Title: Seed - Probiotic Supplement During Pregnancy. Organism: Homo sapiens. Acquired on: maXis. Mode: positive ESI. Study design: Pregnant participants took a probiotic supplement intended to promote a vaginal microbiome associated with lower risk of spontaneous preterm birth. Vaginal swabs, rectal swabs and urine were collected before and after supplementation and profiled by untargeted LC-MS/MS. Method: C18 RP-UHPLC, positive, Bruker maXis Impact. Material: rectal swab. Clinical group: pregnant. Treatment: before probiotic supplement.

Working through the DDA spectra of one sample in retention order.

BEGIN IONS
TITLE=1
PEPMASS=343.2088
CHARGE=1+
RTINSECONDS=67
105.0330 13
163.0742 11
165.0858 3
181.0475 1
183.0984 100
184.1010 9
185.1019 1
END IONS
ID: Composition C16H32NaO6+; not identified further.
Peak assignments: m/z 105.0330 C7H5O+; m/z 163.0742 C10H11O2+

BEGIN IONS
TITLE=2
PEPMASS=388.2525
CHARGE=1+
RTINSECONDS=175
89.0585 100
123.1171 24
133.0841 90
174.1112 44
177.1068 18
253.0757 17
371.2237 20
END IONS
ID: Composition C16H38NO9+; not identified further. Class: Organooxygen compounds.
Peak assignments: m/z 89.0585 C4H9O2+; m/z 123.1171 C9H15+; m/z 133.0841 C6H13O3+; m/z 174.1112 C8H16NO3+; m/z 371.2237 C16H35O9+

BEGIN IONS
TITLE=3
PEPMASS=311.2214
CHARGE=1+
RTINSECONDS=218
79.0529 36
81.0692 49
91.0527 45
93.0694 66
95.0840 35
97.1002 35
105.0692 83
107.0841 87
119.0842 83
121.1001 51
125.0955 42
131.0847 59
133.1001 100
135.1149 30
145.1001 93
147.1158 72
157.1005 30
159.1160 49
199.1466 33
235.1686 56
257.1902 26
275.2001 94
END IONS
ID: Composition C18H31O4+; not identified further.
Peak assignments: m/z 79.0529 C6H7+; m/z 81.0692 C6H9+; m/z 91.0527 C7H7+; m/z 93.0694 C7H9+; m/z 95.0840 C7H11+; m/z 97.1002 C7H13+; m/z 105.0692 C8H9+; m/z 107.0841 C8H11+; m/z 119.0842 C9H11+; m/z 121.1001 C9H13+; m/z 125.0955 C8H13O+; m/z 131.0847 C10H11+; m/z 133.1001 C10H13+; m/z 135.1149 C10H15+; m/z 145.1001 C11H13+; m/z 147.1158 C11H15+; m/z 157.1005 C12H13+; m/z 159.1160 C12H15+; m/z 199.1466 C15H19+; m/z 235.1686 C15H23O2+; m/z 257.1902 C18H25O+; m/z 275.2001 C18H27O2+

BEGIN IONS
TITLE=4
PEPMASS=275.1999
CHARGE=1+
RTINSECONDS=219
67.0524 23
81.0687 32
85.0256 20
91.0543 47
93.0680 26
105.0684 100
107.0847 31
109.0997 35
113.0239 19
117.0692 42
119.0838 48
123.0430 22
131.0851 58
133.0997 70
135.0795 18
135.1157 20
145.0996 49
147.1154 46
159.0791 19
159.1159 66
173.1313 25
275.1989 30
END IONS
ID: Composition C18H27O2+; not identified further. Possibly formed in the source. Possibly an in-source product of 3.
Peak assignments: m/z 67.0524 C5H7+; m/z 81.0687 C6H9+; m/z 91.0543 C7H7+; m/z 93.0680 C7H9+; m/z 105.0684 C8H9+; m/z 107.0847 C8H11+; m/z 109.0997 C8H13+; m/z 117.0692 C9H9+; m/z 119.0838 C9H11+; m/z 123.0430 C7H7O2+; m/z 131.0851 C10H11+; m/z 133.0997 C10H13+; m/z 135.0795 C9H11O+; m/z 135.1157 C10H15+; m/z 145.0996 C11H13+; m/z 147.1154 C11H15+; m/z 159.0791 C11H11O+; m/z 159.1159 C12H15+; m/z 173.1313 C13H17+; m/z 275.1989 C18H27O2+ (precursor)

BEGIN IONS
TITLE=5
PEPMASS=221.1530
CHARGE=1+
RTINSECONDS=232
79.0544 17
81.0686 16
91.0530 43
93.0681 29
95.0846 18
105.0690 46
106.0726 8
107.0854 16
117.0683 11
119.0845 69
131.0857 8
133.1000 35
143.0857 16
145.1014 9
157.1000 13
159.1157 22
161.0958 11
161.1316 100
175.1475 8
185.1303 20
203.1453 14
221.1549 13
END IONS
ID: Composition C14H21O2+; not identified further.
Peak assignments: m/z 79.0544 C6H7+; m/z 81.0686 C6H9+; m/z 91.0530 C7H7+; m/z 93.0681 C7H9+; m/z 95.0846 C7H11+; m/z 105.0690 C8H9+; m/z 107.0854 C8H11+; m/z 117.0683 C9H9+; m/z 119.0845 C9H11+; m/z 131.0857 C10H11+; m/z 133.1000 C10H13+; m/z 143.0857 C11H11+; m/z 145.1014 C11H13+; m/z 157.1000 C12H13+; m/z 159.1157 C12H15+; m/z 161.0958 C11H13O+; m/z 161.1316 C12H17+; m/z 175.1475 C13H19+; m/z 185.1303 C14H17+

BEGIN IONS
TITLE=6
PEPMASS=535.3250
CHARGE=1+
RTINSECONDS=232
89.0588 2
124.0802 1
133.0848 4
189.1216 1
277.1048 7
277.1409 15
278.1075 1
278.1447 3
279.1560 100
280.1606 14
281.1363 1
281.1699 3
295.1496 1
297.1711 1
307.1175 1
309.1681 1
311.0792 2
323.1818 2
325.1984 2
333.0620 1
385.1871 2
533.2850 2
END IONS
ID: Composition C28H48NaO8+; not identified further.

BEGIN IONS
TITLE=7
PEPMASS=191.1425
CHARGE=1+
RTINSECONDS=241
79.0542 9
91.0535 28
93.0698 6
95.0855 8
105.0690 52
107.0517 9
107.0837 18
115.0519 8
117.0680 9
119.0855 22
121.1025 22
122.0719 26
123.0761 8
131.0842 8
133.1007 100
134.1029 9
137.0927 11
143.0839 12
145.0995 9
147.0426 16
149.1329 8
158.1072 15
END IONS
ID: Composition C13H19O+; not identified further.
Peak assignments: m/z 79.0542 C6H7+; m/z 91.0535 C7H7+; m/z 93.0698 C7H9+; m/z 95.0855 C7H11+; m/z 105.0690 C8H9+; m/z 107.0837 C8H11+; m/z 117.0680 C9H9+; m/z 119.0855 C9H11+; m/z 131.0842 C10H11+; m/z 133.1007 C10H13+; m/z 143.0839 C11H11+; m/z 145.0995 C11H13+; m/z 149.1329 C11H17+

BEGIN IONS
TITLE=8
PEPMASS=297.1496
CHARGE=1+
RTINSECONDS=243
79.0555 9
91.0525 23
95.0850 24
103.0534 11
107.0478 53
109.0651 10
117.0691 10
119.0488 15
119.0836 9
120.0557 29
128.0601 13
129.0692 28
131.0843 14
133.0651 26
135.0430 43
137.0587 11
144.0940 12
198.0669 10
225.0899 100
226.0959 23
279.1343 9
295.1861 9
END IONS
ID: Composition C19H21O3+; not identified further.
Peak assignments: m/z 79.0555 C6H7+; m/z 91.0525 C7H7+; m/z 95.0850 C7H11+; m/z 103.0534 C8H7+; m/z 107.0478 C7H7O+; m/z 109.0651 C7H9O+; m/z 117.0691 C9H9+; m/z 119.0488 C8H7O+; m/z 119.0836 C9H11+; m/z 129.0692 C10H9+; m/z 131.0843 C10H11+; m/z 133.0651 C9H9O+; m/z 135.0430 C8H7O2+; m/z 137.0587 C8H9O2+; m/z 225.0899 C15H13O2+; m/z 279.1343 C19H19O2+

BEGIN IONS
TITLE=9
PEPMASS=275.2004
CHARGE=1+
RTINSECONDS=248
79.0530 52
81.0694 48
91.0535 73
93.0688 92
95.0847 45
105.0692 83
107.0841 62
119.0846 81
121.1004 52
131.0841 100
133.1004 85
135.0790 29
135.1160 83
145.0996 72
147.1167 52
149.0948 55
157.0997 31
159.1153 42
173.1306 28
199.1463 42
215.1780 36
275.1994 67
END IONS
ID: Composition C18H27O2+; not identified further. Class: Fatty Acyls.
Peak assignments: m/z 79.0530 C6H7+; m/z 81.0694 C6H9+; m/z 91.0535 C7H7+; m/z 93.0688 C7H9+; m/z 95.0847 C7H11+; m/z 105.0692 C8H9+; m/z 107.0841 C8H11+; m/z 119.0846 C9H11+; m/z 121.1004 C9H13+; m/z 131.0841 C10H11+; m/z 133.1004 C10H13+; m/z 135.0790 C9H11O+; m/z 135.1160 C10H15+; m/z 145.0996 C11H13+; m/z 147.1167 C11H15+; m/z 149.0948 C10H13O+; m/z 157.0997 C12H13+; m/z 159.1153 C12H15+; m/z 173.1306 C13H17+; m/z 199.1463 C15H19+; m/z 215.1780 C16H23+; m/z 275.1994 C18H27O2+ (precursor)

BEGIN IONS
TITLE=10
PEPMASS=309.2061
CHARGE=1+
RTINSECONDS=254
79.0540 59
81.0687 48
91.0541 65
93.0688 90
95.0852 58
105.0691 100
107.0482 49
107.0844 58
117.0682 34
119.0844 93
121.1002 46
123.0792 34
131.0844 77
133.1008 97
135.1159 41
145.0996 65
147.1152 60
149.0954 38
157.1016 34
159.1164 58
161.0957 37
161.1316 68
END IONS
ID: Composition C18H29O4+; not identified further.
Peak assignments: m/z 79.0540 C6H7+; m/z 81.0687 C6H9+; m/z 91.0541 C7H7+; m/z 93.0688 C7H9+; m/z 95.0852 C7H11+; m/z 105.0691 C8H9+; m/z 107.0482 C7H7O+; m/z 107.0844 C8H11+; m/z 117.0682 C9H9+; m/z 119.0844 C9H11+; m/z 121.1002 C9H13+; m/z 123.0792 C8H11O+; m/z 131.0844 C10H11+; m/z 133.1008 C10H13+; m/z 135.1159 C10H15+; m/z 145.0996 C11H13+; m/z 147.1152 C11H15+; m/z 149.0954 C10H13O+; m/z 157.1016 C12H13+; m/z 159.1164 C12H15+; m/z 161.0957 C11H13O+; m/z 161.1316 C12H17+

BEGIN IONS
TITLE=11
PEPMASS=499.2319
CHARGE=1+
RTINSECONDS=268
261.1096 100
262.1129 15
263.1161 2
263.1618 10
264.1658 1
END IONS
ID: Composition C26H36NaO8+; not identified further.

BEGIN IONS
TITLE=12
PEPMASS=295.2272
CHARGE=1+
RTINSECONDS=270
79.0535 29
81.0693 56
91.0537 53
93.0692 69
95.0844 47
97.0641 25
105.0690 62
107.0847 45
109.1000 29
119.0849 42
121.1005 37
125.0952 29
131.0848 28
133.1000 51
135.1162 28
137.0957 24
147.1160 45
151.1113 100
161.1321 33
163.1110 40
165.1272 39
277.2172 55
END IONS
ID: C18H31O3+; most likely C18H30O3 as [M+H]+. No structure assigned.
Peak assignments: m/z 79.0535 C6H7+; m/z 81.0693 C6H9+; m/z 91.0537 C7H7+; m/z 93.0692 C7H9+; m/z 95.0844 C7H11+; m/z 97.0641 C6H9O+; m/z 105.0690 C8H9+; m/z 107.0847 C8H11+; m/z 109.1000 C8H13+; m/z 119.0849 C9H11+; m/z 121.1005 C9H13+; m/z 125.0952 C8H13O+; m/z 131.0848 C10H11+; m/z 133.1000 C10H13+; m/z 135.1162 C10H15+; m/z 137.0957 C9H13O+; m/z 147.1160 C11H15+; m/z 151.1113 C10H15O+; m/z 161.1321 C12H17+; m/z 163.1110 C11H15O+; m/z 165.1272 C11H17O+; m/z 277.2172 C18H29O2+

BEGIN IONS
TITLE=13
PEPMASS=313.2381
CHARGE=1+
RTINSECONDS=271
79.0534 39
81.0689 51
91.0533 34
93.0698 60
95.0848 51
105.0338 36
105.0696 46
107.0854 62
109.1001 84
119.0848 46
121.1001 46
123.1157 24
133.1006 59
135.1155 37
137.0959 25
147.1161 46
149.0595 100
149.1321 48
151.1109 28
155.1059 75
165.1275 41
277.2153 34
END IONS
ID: Best ion formula, uncertain: C18H33O4+.
Peak assignments: m/z 79.0534 C6H7+; m/z 81.0689 C6H9+; m/z 91.0533 C7H7+; m/z 93.0698 C7H9+; m/z 95.0848 C7H11+; m/z 105.0338 C7H5O+; m/z 105.0696 C8H9+; m/z 107.0854 C8H11+; m/z 109.1001 C8H13+; m/z 119.0848 C9H11+; m/z 121.1001 C9H13+; m/z 123.1157 C9H15+; m/z 133.1006 C10H13+; m/z 135.1155 C10H15+; m/z 137.0959 C9H13O+; m/z 147.1161 C11H15+; m/z 149.0595 C9H9O2+; m/z 149.1321 C11H17+; m/z 151.1109 C10H15O+; m/z 155.1059 C9H15O2+; m/z 165.1275 C11H17O+; m/z 277.2153 C18H29O2+

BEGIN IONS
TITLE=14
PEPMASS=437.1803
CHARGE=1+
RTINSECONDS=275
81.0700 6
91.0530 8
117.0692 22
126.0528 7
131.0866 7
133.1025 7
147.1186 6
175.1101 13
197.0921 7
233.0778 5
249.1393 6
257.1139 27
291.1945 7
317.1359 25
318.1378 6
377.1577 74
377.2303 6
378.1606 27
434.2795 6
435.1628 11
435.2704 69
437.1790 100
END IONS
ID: C20H30NaO9+; most likely C20H30O9 as [M+Na]+. No structure assigned.
Peak assignments: m/z 81.0700 C6H9+; m/z 117.0692 C9H9+; m/z 131.0866 C10H11+; m/z 197.0921 C12H14NaO+; m/z 257.1139 C14H18NaO3+; m/z 437.1790 C20H30NaO9+ (precursor)

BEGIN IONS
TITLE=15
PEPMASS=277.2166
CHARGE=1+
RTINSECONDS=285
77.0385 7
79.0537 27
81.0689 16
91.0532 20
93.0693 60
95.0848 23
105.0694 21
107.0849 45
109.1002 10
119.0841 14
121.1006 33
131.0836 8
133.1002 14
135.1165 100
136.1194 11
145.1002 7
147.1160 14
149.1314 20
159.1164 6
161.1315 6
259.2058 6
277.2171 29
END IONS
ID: Composition C18H29O2+; not identified further. Class: Fatty Acyls.
Peak assignments: m/z 77.0385 C6H5+; m/z 79.0537 C6H7+; m/z 81.0689 C6H9+; m/z 91.0532 C7H7+; m/z 93.0693 C7H9+; m/z 95.0848 C7H11+; m/z 105.0694 C8H9+; m/z 107.0849 C8H11+; m/z 109.1002 C8H13+; m/z 119.0841 C9H11+; m/z 121.1006 C9H13+; m/z 131.0836 C10H11+; m/z 133.1002 C10H13+; m/z 135.1165 C10H15+; m/z 145.1002 C11H13+; m/z 147.1160 C11H15+; m/z 149.1314 C11H17+; m/z 159.1164 C12H15+; m/z 161.1315 C12H17+; m/z 259.2058 C18H27O+; m/z 277.2171 C18H29O2+ (precursor)

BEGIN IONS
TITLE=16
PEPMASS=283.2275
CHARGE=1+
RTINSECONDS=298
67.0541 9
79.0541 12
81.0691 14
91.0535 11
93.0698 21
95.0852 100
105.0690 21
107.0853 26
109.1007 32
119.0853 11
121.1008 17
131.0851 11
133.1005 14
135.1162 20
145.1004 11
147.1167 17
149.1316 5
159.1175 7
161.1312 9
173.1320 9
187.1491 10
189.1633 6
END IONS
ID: Composition C17H31O3+; not identified further.
Peak assignments: m/z 67.0541 C5H7+; m/z 79.0541 C6H7+; m/z 81.0691 C6H9+; m/z 91.0535 C7H7+; m/z 93.0698 C7H9+; m/z 95.0852 C7H11+; m/z 105.0690 C8H9+; m/z 107.0853 C8H11+; m/z 109.1007 C8H13+; m/z 119.0853 C9H11+; m/z 121.1008 C9H13+; m/z 131.0851 C10H11+; m/z 133.1005 C10H13+; m/z 135.1162 C10H15+; m/z 145.1004 C11H13+; m/z 147.1167 C11H15+; m/z 149.1316 C11H17+; m/z 187.1491 C14H19+; m/z 189.1633 C14H21+

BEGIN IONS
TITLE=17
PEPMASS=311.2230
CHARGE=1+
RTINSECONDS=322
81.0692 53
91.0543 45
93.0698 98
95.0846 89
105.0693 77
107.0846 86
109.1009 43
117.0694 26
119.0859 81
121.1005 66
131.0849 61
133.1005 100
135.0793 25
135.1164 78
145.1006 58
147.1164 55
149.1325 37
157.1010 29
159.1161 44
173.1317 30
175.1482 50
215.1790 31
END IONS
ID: Best ion formula, uncertain: C18H31O4+.
Peak assignments: m/z 81.0692 C6H9+; m/z 91.0543 C7H7+; m/z 93.0698 C7H9+; m/z 95.0846 C7H11+; m/z 105.0693 C8H9+; m/z 107.0846 C8H11+; m/z 109.1009 C8H13+; m/z 117.0694 C9H9+; m/z 119.0859 C9H11+; m/z 121.1005 C9H13+; m/z 131.0849 C10H11+; m/z 133.1005 C10H13+; m/z 135.0793 C9H11O+; m/z 135.1164 C10H15+; m/z 145.1006 C11H13+; m/z 147.1164 C11H15+; m/z 149.1325 C11H17+; m/z 157.1010 C12H13+; m/z 159.1161 C12H15+; m/z 175.1482 C13H19+; m/z 215.1790 C16H23+

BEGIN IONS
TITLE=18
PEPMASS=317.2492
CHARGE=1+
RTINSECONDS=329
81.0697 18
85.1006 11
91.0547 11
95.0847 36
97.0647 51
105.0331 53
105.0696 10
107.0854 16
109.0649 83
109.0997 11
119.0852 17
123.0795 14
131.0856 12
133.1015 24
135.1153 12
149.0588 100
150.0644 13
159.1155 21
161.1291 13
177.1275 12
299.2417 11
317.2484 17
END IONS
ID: C21H33O2+; most likely C21H32O2 as [M+H]+. No structure assigned.
Ranked candidates for C21H32O2 [M+H]+: 20-hydroxypregn-4-en-3-one, CC(O)C1CCC2C3CCC4=CC(=O)CCC4(C)C3CCC12C (0.34); Calusterone, CC1CC2=CC(=O)CCC2(C)C2CCC3(C)C(CCC3(C)O)C12 (0.08); C=C1CCC(O)CC1=CC=C1CCCC2(C)C1CCC2C(C)O (0.07); CC1CC2=CC(=O)CCC2(C)C2CCC3(C)C(O)CCC3C12C (0.07); Ethyltestosterone, CCC1(O)CCC2C3CCC4=CC(=O)CCC4(C)C3CCC21C (0.04); something else (0.40)
Peak assignments: m/z 81.0697 C6H9+; m/z 85.1006 C6H13+; m/z 91.0547 C7H7+; m/z 95.0847 C7H11+; m/z 97.0647 C6H9O+; m/z 105.0331 C7H5O+; m/z 105.0696 C8H9+; m/z 107.0854 C8H11+; m/z 109.0649 C7H9O+; m/z 109.0997 C8H13+; m/z 119.0852 C9H11+; m/z 123.0795 C8H11O+; m/z 131.0856 C10H11+; m/z 133.1015 C10H13+; m/z 135.1153 C10H15+; m/z 149.0588 C9H9O2+; m/z 159.1155 C12H15+; m/z 177.1275 C12H17O+; m/z 317.2484 C21H33O2+ (precursor)

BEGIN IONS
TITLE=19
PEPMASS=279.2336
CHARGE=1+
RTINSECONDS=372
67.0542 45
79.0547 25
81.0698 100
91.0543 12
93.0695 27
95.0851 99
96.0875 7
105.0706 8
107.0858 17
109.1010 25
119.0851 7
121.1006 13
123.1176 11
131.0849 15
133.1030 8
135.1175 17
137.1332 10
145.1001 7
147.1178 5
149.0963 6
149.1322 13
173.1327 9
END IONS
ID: [M+H]+ of FA 18:3, C18H30O2; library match, given at the level the spectrum supports.
Peak assignments: m/z 67.0542 C5H7+; m/z 79.0547 C6H7+; m/z 81.0698 C6H9+; m/z 91.0543 C7H7+; m/z 93.0695 C7H9+; m/z 95.0851 C7H11+; m/z 105.0706 C8H9+; m/z 107.0858 C8H11+; m/z 109.1010 C8H13+; m/z 119.0851 C9H11+; m/z 121.1006 C9H13+; m/z 123.1176 C9H15+; m/z 131.0849 C10H11+; m/z 135.1175 C10H15+; m/z 137.1332 C10H17+; m/z 145.1001 C11H13+; m/z 149.0963 C10H13O+; m/z 149.1322 C11H17+

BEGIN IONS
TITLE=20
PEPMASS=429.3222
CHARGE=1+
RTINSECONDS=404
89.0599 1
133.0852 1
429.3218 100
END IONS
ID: Composition C24H45O6+; not identified further.
Ranked candidates for C24H44O6 [M+H]+: 2,5-dicyclohexyl-1,4,7,10,13,16-hexaoxacyclooctadecane, C1CCC(C2COCCOCCOCCOCCOC(C3CCCCC3)CO2)CC1 (0.08); 2,3-dicyclohexyl-1,4,7,10,13,16-hexaoxacyclooctadecane, C1CCC(C2OCCOCCOCCOCCOCCOC2C2CCCCC2)CC1 (0.04); something else (0.88)

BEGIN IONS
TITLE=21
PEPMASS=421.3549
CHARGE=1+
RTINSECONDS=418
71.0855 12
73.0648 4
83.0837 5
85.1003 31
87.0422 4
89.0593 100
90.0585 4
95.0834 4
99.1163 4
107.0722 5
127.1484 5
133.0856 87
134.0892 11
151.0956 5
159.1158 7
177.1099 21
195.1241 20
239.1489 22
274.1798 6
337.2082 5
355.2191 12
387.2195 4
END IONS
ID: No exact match. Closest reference: Laureth-5, CCCCCCCCCCCCOCCOCCOCCOCCOCCO ([M+H]+ 407.3367), shifted by +14.0157 (+CH2). Formula C23H48O6, [M+H]+. Most simply one more CH2 (methylated form or homolog), position undetermined. Treat the relationship as a lead only.
Peak assignments: m/z 71.0855 C5H11+; m/z 85.1003 C6H13+; m/z 99.1163 C7H15+; m/z 127.1484 C9H19+; m/z 151.0956 C6H15O4+; m/z 239.1489 C10H23O6+

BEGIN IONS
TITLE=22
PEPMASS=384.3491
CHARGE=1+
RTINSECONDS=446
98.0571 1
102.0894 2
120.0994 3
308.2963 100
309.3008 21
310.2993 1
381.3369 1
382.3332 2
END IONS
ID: C23H46NO3+; most likely C23H45NO3 as [M+H]+. No structure assigned.
Ranked candidates for C23H45NO3 [M+H]+: CCCCCCCCC=CCCCCCCCC(=O)NCCOCCOC (in silico) (0.14); something else (0.86)
Peak assignments: m/z 308.2963 C20H38NO+

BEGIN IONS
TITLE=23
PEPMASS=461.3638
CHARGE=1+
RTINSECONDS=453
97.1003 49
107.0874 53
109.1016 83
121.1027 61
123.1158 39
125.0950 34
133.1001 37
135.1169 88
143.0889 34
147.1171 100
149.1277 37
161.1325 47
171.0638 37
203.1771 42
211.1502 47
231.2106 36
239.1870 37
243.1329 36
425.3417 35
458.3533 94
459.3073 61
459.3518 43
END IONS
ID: Composition C29H49O4+; not identified further.
Ranked candidates for C29H48O4 [M+H]+: Lexacalcitol, C=C1C(=CC=C2CCCC3(C)C2CCC3C(C)OCCCC(O)(CC)CC)CC(O)CC1O (0.25); C=C1C(=CC=C2CCCC3(C)C2CCC3C(C)(O)CCCC(O)(CC)CC)CC(O)CC1O (0.04); C=C1C(=CC=C2CCCC3(C)C2CCC3C(C)C(O)CCC(O)(CC)CC)CC(O)CC1O (0.04); something else (0.67)
Peak assignments: m/z 97.1003 C7H13+; m/z 109.1016 C8H13+; m/z 123.1158 C9H15+; m/z 125.0950 C8H13O+; m/z 133.1001 C10H13+; m/z 135.1169 C10H15+; m/z 147.1171 C11H15+; m/z 161.1325 C12H17+; m/z 171.0638 C8H11O4+; m/z 203.1771 C15H23+; m/z 231.2106 C17H27+; m/z 425.3417 C29H45O2+
